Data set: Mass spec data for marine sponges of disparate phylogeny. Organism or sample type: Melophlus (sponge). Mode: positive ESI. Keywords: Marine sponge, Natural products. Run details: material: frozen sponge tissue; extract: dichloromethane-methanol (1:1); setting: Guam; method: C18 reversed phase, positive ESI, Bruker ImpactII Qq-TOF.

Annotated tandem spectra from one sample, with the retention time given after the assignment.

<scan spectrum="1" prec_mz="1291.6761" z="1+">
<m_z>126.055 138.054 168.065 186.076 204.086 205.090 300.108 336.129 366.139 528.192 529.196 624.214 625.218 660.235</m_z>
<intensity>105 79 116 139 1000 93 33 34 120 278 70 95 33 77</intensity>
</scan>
Composition C62H103N2O26+; not identified further. Elutes at 439 s.
Fragment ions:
126.055 C6H8NO2+
138.054 C7H8NO2+
168.065 C8H10NO3+
186.076 C8H12NO4+
204.086 C8H14NO5+
366.139 C14H24NO10+

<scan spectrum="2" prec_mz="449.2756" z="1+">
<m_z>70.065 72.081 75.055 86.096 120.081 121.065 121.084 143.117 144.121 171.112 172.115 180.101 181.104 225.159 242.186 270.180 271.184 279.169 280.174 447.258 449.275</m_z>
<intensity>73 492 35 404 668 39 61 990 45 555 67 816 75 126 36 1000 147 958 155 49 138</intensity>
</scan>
Ion C23H37N4O5+, likely [M+H]+ of C23H36N4O5; structure open. Class: Polypeptides. Elutes at 373 s.
Fragment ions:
70.065 C4H8N+
72.081 C4H10N+
86.096 C5H12N+
120.081 C8H10N+
143.117 C7H15N2O+
171.112 C8H15N2O2+
180.101 C10H14NO2+
225.159 C12H21N2O2+
270.180 C13H24N3O3+
279.169 C15H23N2O3+
449.275 precursor

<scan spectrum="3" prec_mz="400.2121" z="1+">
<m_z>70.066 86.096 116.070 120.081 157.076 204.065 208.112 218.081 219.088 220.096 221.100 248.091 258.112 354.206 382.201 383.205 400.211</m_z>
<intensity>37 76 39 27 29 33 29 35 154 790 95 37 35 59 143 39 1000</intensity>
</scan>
Formula C23H29NO5 ([M+H]+), rings plus double bonds: 10. No structure assigned. Elutes at 366 s.
Fragment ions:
70.066 C4H8N+
86.096 C5H12N+
116.070 C5H10NO2+
204.065 C11H10NO3+
218.081 C12H12NO3+
219.088 C12H13NO3+•
220.096 C12H14NO3+
248.091 C13H14NO4+
258.112 C15H16NO3+
354.206 C22H28NO3+ loss of CH2O2
382.201 C23H28NO4+ loss of H2O
400.211 precursor

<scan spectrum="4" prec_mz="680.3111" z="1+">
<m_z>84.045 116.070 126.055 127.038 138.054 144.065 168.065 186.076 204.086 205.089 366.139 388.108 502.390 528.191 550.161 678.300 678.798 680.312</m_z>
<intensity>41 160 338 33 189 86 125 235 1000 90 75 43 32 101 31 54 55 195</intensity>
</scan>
Composition C30H50NO16+; not identified further. Class: Organooxygen compounds. Elutes at 370 s.
Fragment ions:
84.045 C4H6NO+
116.070 C5H10NO2+
126.055 C6H8NO2+
138.054 C7H8NO2+
144.065 C6H10NO3+
168.065 C8H10NO3+
186.076 C8H12NO4+
204.086 C8H14NO5+
366.139 C14H24NO10+
388.108 C12H22NO13+
528.191 C20H34NO15+
680.312 precursor

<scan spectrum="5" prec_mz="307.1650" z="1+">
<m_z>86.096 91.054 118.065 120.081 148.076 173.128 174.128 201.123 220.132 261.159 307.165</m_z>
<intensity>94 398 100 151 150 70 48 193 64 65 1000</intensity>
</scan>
Ion C16H23N2O4+, likely [M+H]+ of C16H22N2O4; structure open. Class: Carboxylic acids and derivatives. Elutes at 354 s.
Fragment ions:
86.096 C5H12N+
91.054 C7H7+
118.065 C8H8N+
120.081 C8H10N+
148.076 C9H10NO+
173.128 C8H17N2O2+
174.128 C12H16N+
201.123 C9H17N2O3+
220.132 C13H18NO2+ loss of C3H5NO2
261.159 C15H21N2O2+ loss of CH2O2
307.165 precursor

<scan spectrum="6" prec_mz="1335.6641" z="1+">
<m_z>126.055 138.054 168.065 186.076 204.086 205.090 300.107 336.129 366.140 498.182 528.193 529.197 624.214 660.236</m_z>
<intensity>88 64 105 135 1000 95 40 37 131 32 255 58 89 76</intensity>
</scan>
Putatively Sarasinoside H2/I2 (C63H102N2O28, [M+H]+): C1(O)C(CO)OC(OCC2OC(OC3C(OC4CCC5(C)C(CCC6=C7C(OC)CC(C(C)CC(=O)C=C(C)C)C7(C)CCC65O)C4(C)C)OCC(OC4OC(CO)C(O)C(O)C4NC(C)=O)C3O)C(NC(C)=O)C(O)C2O)C(OC2OC(CO)C(O)C(O)C2O)C1O No standard was run, so an isomer is possible. Belongs to Lipids and lipid-like molecules / Steroids and steroid derivatives. Elutes at 430 s.
Fragment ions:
126.055 C6H8NO2+
138.054 C7H8NO2+
168.065 C8H10NO3+
186.076 C8H12NO4+
204.086 C8H14NO5+
300.107 C13H18NO7+
336.129 C13H22NO9+
366.140 C14H24NO10+

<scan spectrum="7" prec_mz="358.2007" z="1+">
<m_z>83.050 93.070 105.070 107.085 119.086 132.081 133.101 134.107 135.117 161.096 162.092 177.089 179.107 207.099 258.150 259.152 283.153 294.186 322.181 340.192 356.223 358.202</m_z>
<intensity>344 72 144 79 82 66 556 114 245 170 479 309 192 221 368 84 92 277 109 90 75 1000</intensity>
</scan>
Composition C21H28NO4+; not identified further. Elutes at 395 s.
Fragment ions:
83.050 C5H7O+
93.070 C7H9+
105.070 C8H9+
107.085 C8H11+
119.086 C9H11+
132.081 C9H10N+
133.101 C10H13+
135.117 C10H15+
161.096 C11H13O+
162.092 C10H12NO+
179.107 C11H15O2+
258.150 C16H20NO2+
294.186 C20H24NO+ loss of CH2O2 + H2O
322.181 C21H24NO2+ loss of 2 H2O
340.192 C21H26NO3+ loss of H2O
358.202 precursor

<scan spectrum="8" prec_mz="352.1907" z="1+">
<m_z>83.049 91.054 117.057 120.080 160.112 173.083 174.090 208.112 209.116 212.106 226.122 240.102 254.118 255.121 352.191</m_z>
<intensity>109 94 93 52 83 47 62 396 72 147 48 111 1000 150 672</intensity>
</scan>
Composition C22H26NO3+; not identified further. Elutes at 424 s.
Fragment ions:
83.049 C5H7O+
91.054 C7H7+
120.080 C8H10N+
160.112 C11H14N+
174.090 C11H12NO+
208.112 C15H14N+
212.106 C14H14NO+
226.122 C15H16NO+
240.102 C15H14NO2+
254.118 C16H16NO2+ loss of C6H10O
352.191 precursor

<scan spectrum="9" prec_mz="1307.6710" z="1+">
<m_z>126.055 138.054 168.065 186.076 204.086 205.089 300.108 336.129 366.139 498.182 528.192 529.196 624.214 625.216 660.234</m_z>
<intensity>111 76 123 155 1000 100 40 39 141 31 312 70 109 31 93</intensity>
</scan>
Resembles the [M+H]+ spectrum of Sarasinoside A1 (CC(=O)NC1C(OC2COC(OC3CCC4(C)C5=C(CCC4C3(C)C)C3CCC(C(C)CC(=O)C=C(C)C)C3(C)CC5)C(OC3OC(COC4OC(CO)C(O)C(O)C4OC4OC(CO)C(O)C(O)C4O)C(O)C(O)C3NC(C)=O)C2O)OC(CO)C(O)C1O, m/z 1289.6637); the precursor differs by +H2O. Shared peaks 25, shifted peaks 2. Ion formula C62H103N2O27+. Likely change: water added: a hydrated form, or a less dehydrated ion of the same compound. Elutes at 422 s.
Fragment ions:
126.055 C6H8NO2+
138.054 C7H8NO2+
168.065 C8H10NO3+
186.076 C8H12NO4+
204.086 C8H14NO5+
300.108 C13H18NO7+
336.129 C13H22NO9+
366.139 C14H24NO10+

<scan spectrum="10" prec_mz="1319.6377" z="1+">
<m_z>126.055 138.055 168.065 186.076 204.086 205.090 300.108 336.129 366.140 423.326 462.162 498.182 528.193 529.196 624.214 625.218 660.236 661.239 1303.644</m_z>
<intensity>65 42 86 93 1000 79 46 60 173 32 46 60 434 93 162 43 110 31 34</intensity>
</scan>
Ion C62H99N2O28+, likely [M+H]+ of C62H98N2O28; structure open. Class: Steroids and steroid derivatives. Elutes at 427 s.
Ranked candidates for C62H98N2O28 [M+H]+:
Sarasinoside L, CC(=O)NC1C(OC2COC(OC3CCC4(C)C(CCC5=C6C(=O)CC(C(C)CC(=O)C=C(C)C)C6(C)CCC54O)C3(C)C)C(OC3OC(COC4OC(CO)C(O)C(O)C4OC4OC(CO)C(O)C(O)C4O)C(O)C(O)C3NC(C)=O)C2O)OC(CO)C(O)C1O (0.08)
CC(=O)NC1C(OC2C(OC3C(CO)OC(OC4CCC5(C)C6=CCC7(C)C(=C(CCC5C4(C)C)O6)CCC7C(C)CC(=O)C=C(C)C)C(O)(NC(C)=O)C3O)OCC(O)C2O)OC(COC2OC(CO)C(O)C(O)C2OC2OC(CO)C(O)C(O)C2O)C(O)C1O (0.04)
something else (0.88)
Fragment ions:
126.055 C6H8NO2+
138.055 C7H8NO2+
168.065 C8H10NO3+
186.076 C8H12NO4+
204.086 C8H14NO5+
300.108 C13H18NO7+
336.129 C13H22NO9+
366.140 C14H24NO10+

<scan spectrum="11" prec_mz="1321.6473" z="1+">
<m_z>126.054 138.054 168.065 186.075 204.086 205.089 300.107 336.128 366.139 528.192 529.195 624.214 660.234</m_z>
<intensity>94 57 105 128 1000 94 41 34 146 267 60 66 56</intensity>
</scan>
Composition C62H101N2O28+; not identified further. Class: Steroids and steroid derivatives. Elutes at 398 s.
Fragment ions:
126.054 C6H8NO2+
138.054 C7H8NO2+
168.065 C8H10NO3+
186.075 C8H12NO4+
204.086 C8H14NO5+
300.107 C13H18NO7+
366.139 C14H24NO10+

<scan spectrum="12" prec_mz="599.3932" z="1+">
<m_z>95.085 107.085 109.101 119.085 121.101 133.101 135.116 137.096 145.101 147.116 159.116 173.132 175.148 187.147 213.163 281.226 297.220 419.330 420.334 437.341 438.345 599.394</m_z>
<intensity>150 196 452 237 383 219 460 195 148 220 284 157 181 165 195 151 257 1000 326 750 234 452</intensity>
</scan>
Composition C36H55O7+; not identified further. Elutes at 436 s.
Fragment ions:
95.085 C7H11+
107.085 C8H11+
109.101 C8H13+
119.085 C9H11+
121.101 C9H13+
133.101 C10H13+
135.116 C10H15+
137.096 C9H13O+
145.101 C11H13+
147.116 C11H15+
159.116 C12H15+
173.132 C13H17+
175.148 C13H19+
187.147 C14H19+
213.163 C16H21+
281.226 C21H29+
297.220 C21H29O+
419.330 C30H43O+
437.341 C30H45O2+
599.394 precursor

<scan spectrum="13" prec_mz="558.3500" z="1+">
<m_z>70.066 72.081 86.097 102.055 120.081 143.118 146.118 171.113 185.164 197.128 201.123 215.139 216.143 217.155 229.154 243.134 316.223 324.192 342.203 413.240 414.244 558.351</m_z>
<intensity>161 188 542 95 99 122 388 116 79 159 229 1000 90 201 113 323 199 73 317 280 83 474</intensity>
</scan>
Ion C26H48N5O8+, likely [M+H]+ of C26H47N5O8; structure open. Class: Polypeptides. Elutes at 357 s.
Fragment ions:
70.066 C4H8N+
72.081 C4H10N+
86.097 C5H12N+
102.055 C4H8NO2+
120.081 C8H10N+
143.118 C7H15N2O+
146.118 C7H16NO2+
171.113 C8H15N2O2+
185.164 C10H21N2O+
197.128 C10H17N2O2+
201.123 C9H17N2O3+
215.139 C10H19N2O3+
217.155 C10H21N2O3+
229.154 C11H21N2O3+
243.134 C11H19N2O4+
316.223 C15H30N3O4+
342.203 C16H28N3O5+
558.351 precursor

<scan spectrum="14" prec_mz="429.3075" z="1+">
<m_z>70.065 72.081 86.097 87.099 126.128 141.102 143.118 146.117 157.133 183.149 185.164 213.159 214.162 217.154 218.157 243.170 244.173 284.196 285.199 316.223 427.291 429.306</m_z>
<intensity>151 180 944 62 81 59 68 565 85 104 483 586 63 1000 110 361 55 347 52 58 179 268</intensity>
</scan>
Ion C21H41N4O5+, likely [M+H]+ of C21H40N4O5; structure open. Class: Polypeptides. Elutes at 347 s.
Fragment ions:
70.065 C4H8N+
72.081 C4H10N+
86.097 C5H12N+
126.128 C8H16N+
141.102 C7H13N2O+
143.118 C7H15N2O+
146.117 C7H16NO2+
157.133 C8H17N2O+
183.149 C10H19N2O+
185.164 C10H21N2O+
213.159 C11H21N2O2+
217.154 C10H21N2O3+
243.170 C12H23N2O3+
284.196 C14H26N3O3+
316.223 C15H30N3O4+
429.306 precursor

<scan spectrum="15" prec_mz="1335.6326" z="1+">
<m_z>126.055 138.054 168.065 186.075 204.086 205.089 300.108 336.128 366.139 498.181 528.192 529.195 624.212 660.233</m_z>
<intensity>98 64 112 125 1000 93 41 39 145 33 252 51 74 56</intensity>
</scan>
Composition C62H99N2O29+; not identified further. Class: Steroids and steroid derivatives. Elutes at 389 s.
Fragment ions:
126.055 C6H8NO2+
138.054 C7H8NO2+
168.065 C8H10NO3+
186.075 C8H12NO4+
204.086 C8H14NO5+
300.108 C13H18NO7+
366.139 C14H24NO10+

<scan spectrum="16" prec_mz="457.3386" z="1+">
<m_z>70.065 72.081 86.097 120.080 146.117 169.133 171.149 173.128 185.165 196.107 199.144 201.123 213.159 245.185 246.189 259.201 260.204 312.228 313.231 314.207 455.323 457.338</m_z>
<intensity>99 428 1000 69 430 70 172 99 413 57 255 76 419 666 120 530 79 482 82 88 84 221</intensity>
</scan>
Ion C23H45N4O5+, likely [M+H]+ of C23H44N4O5; structure open. Elutes at 376 s.
Fragment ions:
70.065 C4H8N+
72.081 C4H10N+
86.097 C5H12N+
120.080 C8H10N+
146.117 C7H16NO2+
169.133 C9H17N2O+
171.149 C9H19N2O+
173.128 C8H17N2O2+
185.165 C10H21N2O+
196.107 C9H14N3O2+
199.144 C10H19N2O2+
201.123 C9H17N2O3+
213.159 C11H21N2O2+
245.185 C12H25N2O3+
259.201 C13H27N2O3+
312.228 C16H30N3O3+
314.207 C15H28N3O4+
457.338 precursor

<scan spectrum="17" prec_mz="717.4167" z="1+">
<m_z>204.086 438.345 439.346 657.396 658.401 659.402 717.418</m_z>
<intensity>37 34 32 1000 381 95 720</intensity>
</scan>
Ion C38H62NaO11+, likely [M+Na]+ of C38H62O11; structure open. Elutes at 435 s.
Ranked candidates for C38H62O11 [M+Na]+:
CC(=O)OC(C)(C)CCC(=O)C(C)C1C(O)CC2(C)C3CC=C4C(CC(OC5OC(CO)C(O)C(O)C5O)C(O)C4(C)C)C3(C)CCC12C (0.06)
Pouoside F, CC(=O)OC1(C)CCC(OC2OC(CO)C(O)C(O)C2O)C(C)(C)C1CCC(C)=CCC(O)C=C(C)C(O)CC1C(C)=CCC(=O)C1(C)C (0.05)
CC(=O)OC(C)(C)CCC(=O)C(C)(O)C1C(O)CC2(C)C3CC=C4C(CC(C5OC(CO)C(O)C(O)C5O)C(O)C4(C)C)C3(C)CCC12C (0.03)
something else (0.86)
Fragment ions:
657.396 C36H58NaO9+ loss of C2H4O2
717.418 precursor

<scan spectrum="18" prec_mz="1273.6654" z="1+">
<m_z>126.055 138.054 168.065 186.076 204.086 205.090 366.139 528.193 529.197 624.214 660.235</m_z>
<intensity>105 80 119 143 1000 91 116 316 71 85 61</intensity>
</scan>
C62H100N2O25, [M+H]+: Sarasinoside G or an isomer (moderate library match). CC(=O)NC1C(OC2COC(OC3CCC4(C)C5=CCC6(C)C(C(C)CC(=O)C=C(C)C)CCC6(C)C5CCC4C3(C)C)C(OC3OC(COC4OCC(O)C(O)C4OC4OC(CO)C(O)C(O)C4O)C(O)C(O)C3NC(C)=O)C2O)OC(CO)C(O)C1O. Belongs to Organic oxygen compounds > Organooxygen compounds. Elutes at 439 s.
Fragment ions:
126.055 C6H8NO2+
138.054 C7H8NO2+
168.065 C8H10NO3+
186.076 C8H12NO4+
204.086 C8H14NO5+
366.139 C14H24NO10+

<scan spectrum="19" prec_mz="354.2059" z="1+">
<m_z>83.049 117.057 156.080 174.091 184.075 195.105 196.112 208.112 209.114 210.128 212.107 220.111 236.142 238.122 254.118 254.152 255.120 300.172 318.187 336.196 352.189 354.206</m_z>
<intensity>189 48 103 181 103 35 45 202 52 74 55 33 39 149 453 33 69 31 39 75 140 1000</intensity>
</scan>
Composition C22H28NO3+; not identified further. Elutes at 427 s.
Fragment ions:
83.049 C5H7O+
117.057 C8H7N+•
156.080 C11H10N+
174.091 C11H12NO+
184.075 C12H10NO+
196.112 C14H14N+
208.112 C15H14N+
210.128 C15H16N+
212.107 C14H14NO+
220.111 C16H14N+
236.142 C17H18N+
238.122 C16H16NO+
254.118 C16H16NO2+
254.152 C17H20NO+
300.172 C22H22N+ loss of 3 H2O
318.187 C22H24NO+ loss of 2 H2O
336.196 C22H26NO2+ loss of H2O
354.206 precursor

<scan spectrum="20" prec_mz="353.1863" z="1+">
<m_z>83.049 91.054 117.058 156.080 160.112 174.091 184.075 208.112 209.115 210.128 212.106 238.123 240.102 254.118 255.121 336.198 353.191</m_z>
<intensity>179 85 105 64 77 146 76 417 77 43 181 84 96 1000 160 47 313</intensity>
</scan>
Ion C21H25N2O3+, likely [M+H]+ of C21H24N2O3; structure open. Class: Carboxylic acids and derivatives. Elutes at 426 s.
Ranked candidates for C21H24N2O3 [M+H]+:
O=C(O)C(Cc1ccccc1)NC(C(=O)N1CCCC1)c1ccccc1 (in silico) (0.10)
something else (0.90)
Fragment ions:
83.049 C5H7O+
91.054 C7H7+
117.058 C8H7N+•
156.080 C11H10N+
160.112 C11H14N+
174.091 C11H12NO+
184.075 C12H10NO+
208.112 C15H14N+
210.128 C15H16N+
212.106 C14H14NO+
238.123 C16H16NO+
240.102 C15H14NO2+
254.118 C16H16NO2+ loss of C5H9NO

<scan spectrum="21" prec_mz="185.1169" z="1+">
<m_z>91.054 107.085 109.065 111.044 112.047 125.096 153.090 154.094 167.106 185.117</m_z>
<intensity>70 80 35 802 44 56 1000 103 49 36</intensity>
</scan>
Composition C10H17O3+; not identified further. Elutes at 429 s.
Fragment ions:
91.054 C7H7+ loss of C3H10O3
107.085 C8H11+ loss of C2H6O3
111.044 C6H7O2+ loss of C4H10O
125.096 C8H13O+ loss of C2H4O2
153.090 C9H13O2+ loss of CH4O
167.106 C10H15O2+ loss of H2O
185.117 precursor
